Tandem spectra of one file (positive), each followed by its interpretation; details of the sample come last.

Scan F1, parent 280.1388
  mz[280.139]=999 [C11H22NO7+ (precursor)]
  mz[263.131]=38
  mz[262.128]=826 [C11H20NO6+ loss of H2O]
  mz[244.118]=141 [C11H18NO5+ loss of 2 H2O]
  mz[234.134]=116 [C10H20NO5+ loss of CH2O2]
  mz[226.108]=43 [C11H16NO4+ loss of 3 H2O]
  mz[221.019]=92
  mz[216.123]=29
  mz[208.098]=35 [C11H14NO3+ loss of H8O4]
  mz[204.123]=58 [C9H18NO4+ loss of C2H4O3]
  mz[199.990]=110
  mz[196.097]=80 [C10H14NO3+ loss of CH8O4]
  mz[181.980]=95
  mz[163.123]=29
  mz[148.133]=110 [C7H18NO2+]
  mz[142.086]=51 [C7H12NO2+]
  mz[141.019]=43 [C6H5O4+]
  mz[130.086]=127 [C6H12NO2+]
  mz[122.071]=30
  mz[118.086]=48 [C5H12NO2+]
  mz[112.076]=115 [C6H10NO+]
  mz[104.107]=73 [C5H14NO+]
  mz[101.060]=107 [C5H9O2+]
  mz[100.076]=75 [C5H10NO+]
  mz[97.029]=42 [C5H5O2+]
  mz[84.081]=103 [C5H10N+]
  mz[70.066]=37 [C4H8N+]
  mz[55.055]=35 [C4H7+]
Annotation: Likely formula C11H21NO7 ([M+H]+, ion C11H22NO7+). RT = 18 s.
Possible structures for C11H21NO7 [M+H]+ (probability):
O=C(O)CCCCNCC(=O)C(O)C(O)C(O)CO (7%)
N-(1-deoxy-fructopyranos-1-yl)-valine betaine, CC(C)C(NCC1(O)OCC(O)C(O)C1O)C(=O)O (3%)
other (90%)

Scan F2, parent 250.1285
  mz[250.131]=275 [C10H20NO6+ (precursor)]
  mz[232.119]=999 [C10H18NO5+ loss of H2O]
  mz[232.100]=187
  mz[214.108]=205 [C10H16NO4+ loss of 2 H2O]
  mz[214.090]=74
  mz[203.041]=64
  mz[196.096]=221 [C10H14NO3+ loss of 3 H2O]
  mz[186.113]=111 [C9H16NO3+ loss of CH2O2 + H2O]
  mz[178.086]=69 [C10H12NO2+ loss of H8O4]
  mz[168.018]=115
  mz[151.087]=125
  mz[150.091]=63 [C9H12NO+]
  mz[150.007]=128
  mz[149.012]=63
  mz[142.086]=81 [C7H12NO2+]
  mz[136.076]=59 [C8H10NO+]
  mz[130.087]=120 [C6H12NO2+]
  mz[122.071]=165
  mz[112.076]=96 [C6H10NO+]
  mz[109.076]=63
  mz[101.060]=260 [C5H9O2+]
  mz[100.076]=180 [C5H10NO+]
  mz[97.029]=107 [C5H5O2+]
  mz[84.081]=303 [C5H10N+]
  mz[84.045]=70 [C4H6NO+]
  mz[72.081]=178 [C4H10N+]
  mz[70.065]=93 [C4H8N+]
  mz[55.055]=62 [C4H7+]
Annotation: Likely formula C10H19NO6 ([M+H]+, ion C10H20NO6+). RT = 20 s

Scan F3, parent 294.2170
  mz[294.217]=488 [C16H28N3O2+ (precursor)]
  mz[278.195]=23
  mz[277.191]=365 [C16H25N2O2+ loss of NH3]
  mz[276.145]=222
  mz[258.134]=154
  mz[230.139]=131
  mz[223.144]=118 [C12H19N2O2+ loss of C4H9N]
  mz[212.128]=22
  mz[207.120]=58
  mz[206.118]=999 [C12H16NO2+ loss of C4H12N2]
  mz[199.989]=20
  mz[149.059]=58 [C9H9O2+]
  mz[144.101]=42 [C7H14NO2+]
  mz[138.055]=20
  mz[132.102]=88 [C6H14NO2+]
  mz[130.086]=49 [C6H12NO2+]
  mz[129.102]=39
  mz[127.039]=35
  mz[120.081]=24
  mz[107.049]=95 [C7H7O+]
  mz[101.060]=46 [C5H9O2+]
  mz[88.039]=43 [C3H6NO2+]
  mz[86.097]=102 [C5H12N+]
  mz[84.081]=185 [C5H10N+]
  mz[72.081]=670 [C4H10N+]
  mz[70.065]=61 [C4H8N+]
  mz[55.055]=22
Annotation: Composition C16H28N3O2+; not identified further. RT = 22 s

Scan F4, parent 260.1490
  mz[260.150]=875 [C12H22NO5+ (precursor)]
  mz[242.139]=655 [C12H20NO4+ loss of H2O]
  mz[242.113]=281
  mz[232.153]=96
  mz[224.129]=91 [C12H18NO3+ loss of 2 H2O]
  mz[214.144]=995 [C11H20NO3+ loss of CH2O2]
  mz[200.103]=302
  mz[196.134]=129 [C11H18NO2+ loss of CH2O2 + H2O]
  mz[196.097]=190 [C10H14NO3+ loss of C2H8O2]
  mz[178.123]=557 [C11H16NO+ loss of CH6O4]
  mz[147.113]=574
  mz[146.092]=471
  mz[145.073]=298
  mz[144.102]=212 [C7H14NO2+]
  mz[140.107]=122 [C8H14NO+]
  mz[130.086]=577 [C6H12NO2+]
  mz[129.102]=508
  mz[128.071]=321 [C6H10NO2+]
  mz[112.076]=90 [C6H10NO+]
  mz[101.060]=268 [C5H9O2+]
  mz[100.076]=312 [C5H10NO+]
  mz[88.040]=109 [C3H6NO2+]
  mz[87.032]=99
  mz[86.097]=924 [C5H12N+]
  mz[84.081]=999 [C5H10N+]
  mz[84.044]=128 [C4H6NO+]
  mz[70.065]=103 [C4H8N+]
  mz[55.055]=89 [C4H7+]
Annotation: Tentative composition C12H22NO5+. RT = 28 s

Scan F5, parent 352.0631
  mz[352.066]=63 [C11H18N3O6S2+ (precursor)]
  mz[333.146]=24
  mz[289.160]=23
  mz[289.030]=28
  mz[276.244]=21
  mz[231.043]=368 [C8H11N2O4S+]
  mz[223.021]=395 [C6H11N2O3S2+]
  mz[208.097]=68
  mz[199.071]=80 [C8H11N2O4+]
  mz[195.026]=432 [C5H11N2O2S2+]
  mz[185.038]=46 [C7H9N2O2S+]
  mz[177.999]=224 [C5H8NO2S2+]
  mz[153.066]=25
  mz[130.087]=90 [C6H12NO2+]
  mz[130.050]=191 [C5H8NO3+]
  mz[122.027]=999 [C3H8NO2S+]
  mz[116.071]=21
  mz[110.071]=24
  mz[84.081]=169 [C5H10N+]
  mz[84.045]=234 [C4H6NO+]
  mz[70.065]=38
Annotation: Composition C11H18N3O6S2+; not identified further. Likely class: Carboxylic acids and derivatives. RT = 29 s.
Possible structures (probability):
NC(CCC(=O)NC(CSSCC(N)C(=O)O)C(=O)O)C(=O)O as [M+H-H2O]+ (19%)
NC(CCC(=O)NC1CSSCC(C(=O)O)NC1=O)C(=O)O as [M+H]+ (8%)
other (73%)

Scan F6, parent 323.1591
  mz[323.160]=999 [C16H23N2O5+ (precursor)]
  mz[223.108]=70 [C11H15N2O3+]
  mz[152.071]=41 [C8H10NO2+]
  mz[130.086]=42 [C6H12NO2+]
  mz[122.071]=71
  mz[120.081]=66 [C8H10N+]
  mz[116.071]=57 [C5H10NO2+]
  mz[102.092]=47 [C5H12NO+]
  mz[101.060]=43 [C5H9O2+]
  mz[100.076]=35 [C5H10NO+]
  mz[84.081]=295 [C5H10N+]
  mz[72.081]=40 [C4H10N+]
  mz[70.066]=176 [C4H8N+]
  mz[55.055]=30 [C4H7+]
Annotation: Composition C16H23N2O5+; not identified further. RT = 31 s.
Possible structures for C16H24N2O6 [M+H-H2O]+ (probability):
Miridesap, O=C(O)C1CCCN1C(=O)CCCCC(=O)N1CCCC1C(=O)O (30%)
other (70%)

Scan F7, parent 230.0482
  mz[230.048]=841 [C9H12NO4S+ (precursor)]
  mz[210.922]=36
  mz[202.053]=72 [C8H12NO3S+ loss of CO]
  mz[192.912]=35
  mz[185.047]=33
  mz[184.043]=999 [C8H10NO2S+ loss of CH2O2]
  mz[166.032]=84 [C8H8NOS+ loss of CH2O2 + H2O]
  mz[156.048]=72 [C7H10NOS+ loss of C2H2O3]
  mz[146.092]=26
  mz[140.071]=76 [C7H10NO2+ loss of C2H2O2S]
  mz[138.037]=24
  mz[135.028]=229
  mz[134.035]=165 [C8H6O2+•]
  mz[133.032]=180 [C5H9O2S+ loss of C4H3NO2]
  mz[126.055]=325 [C6H8NO2+]
  mz[115.021]=104 [C5H7OS+]
  mz[100.076]=35
  mz[100.022]=25
  mz[89.022]=29
  mz[87.026]=24
  mz[86.990]=30
  mz[86.096]=24
  mz[84.960]=40
  mz[84.081]=70 [C5H10N+]
  mz[72.081]=25
  mz[70.066]=331 [C4H8N+]
  mz[58.996]=27
Annotation: Tentative composition C9H12NO4S+. RT = 34 s

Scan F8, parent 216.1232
  mz[216.122]=56 [C10H18NO4+ (precursor)]
  mz[198.113]=999 [C10H16NO3+ loss of H2O]
  mz[198.075]=43
  mz[152.107]=161 [C9H14NO+ loss of CH2O2 + H2O]
  mz[138.091]=468 [C8H12NO+ loss of C2H6O3]
  mz[122.068]=22
  mz[121.065]=614 [C8H9O+ loss of C2H9NO3]
  mz[116.071]=34
  mz[115.086]=27
  mz[114.037]=33
  mz[100.076]=23
  mz[96.044]=174 [C5H6NO+]
  mz[93.070]=26
  mz[84.081]=22
  mz[70.066]=35
Annotation: Likely formula C10H17NO4 ([M+H]+, ion C10H18NO4+). RT = 38 s

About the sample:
Organism: Rattus norvegicus
MS platform: Q Exactive
Study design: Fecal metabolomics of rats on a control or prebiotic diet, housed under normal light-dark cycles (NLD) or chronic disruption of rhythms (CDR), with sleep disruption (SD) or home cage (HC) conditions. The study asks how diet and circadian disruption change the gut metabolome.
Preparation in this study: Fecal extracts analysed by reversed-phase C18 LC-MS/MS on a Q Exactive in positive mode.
Treatment: control diet
Material: feces
Project: ONR Primary - Rat - fecal
Repository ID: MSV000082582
